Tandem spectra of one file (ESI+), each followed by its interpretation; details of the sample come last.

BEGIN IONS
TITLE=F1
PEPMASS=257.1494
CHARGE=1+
86.0601 12 C4H8NO+
86.0964 19 C5H12N+
88.0392 20 C3H6NO2+
102.0549 3
123.0803 4
127.0860 2
129.0658 12 C5H9N2O2+
129.0739 2
141.0657 4 C6H9N2O2+
144.1016 13 C7H14NO2+
169.1332 27 C9H17N2O+
197.1281 100 C10H17N2O2+
240.1283 2
257.1493 53 C12H21N2O4+ precursor
END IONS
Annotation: C12H21N2O4+; most likely C12H20N2O4 as [M+H]+. No structure assigned. Class: Carboxylic acids and derivatives. Confidence 0.81. Observed at 3.1 min.

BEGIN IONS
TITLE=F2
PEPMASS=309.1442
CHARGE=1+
84.0444 3
86.0601 8 C4H8NO+
103.0540 3
118.0649 5 C8H8N+
120.0807 85 C8H10N+
130.0649 3
146.0598 15 C9H8NO+
160.1119 5 C11H14N+
176.1068 6 C11H14NO+
178.0861 4 C10H12NO2+
180.1017 6 C10H14NO2+
203.1175 54 C12H15N2O+
231.1126 100 C13H15N2O2+
249.1232 43 C13H17N2O3+
291.1336 61 C15H19N2O4+
END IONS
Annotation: C15H21N2O5+; most likely C15H20N2O5 as [M+H]+. No structure assigned. Confidence 0.81. Observed at 3.2 min.

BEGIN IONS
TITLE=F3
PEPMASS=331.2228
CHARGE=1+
82.9130 4
84.0443 10 C4H6NO+
86.0964 96 C5H12N+
87.1000 6
91.8694 6
102.0549 14 C4H8NO2+
117.0545 33 C5H9O3+
134.0810 100 C5H12NO3+
170.1535 27 C10H20NO+
171.1890 5
184.0750 6
198.1481 9 C11H20NO2+
245.9504 6
261.1245 8
266.8270 5
282.9762 5
313.2121 11 C16H29N2O4+
END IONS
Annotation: Tentative composition C16H31N2O5+. Confidence 0.64. Observed at 3.2 min.

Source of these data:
Acquired on: Q Exactive
Sample: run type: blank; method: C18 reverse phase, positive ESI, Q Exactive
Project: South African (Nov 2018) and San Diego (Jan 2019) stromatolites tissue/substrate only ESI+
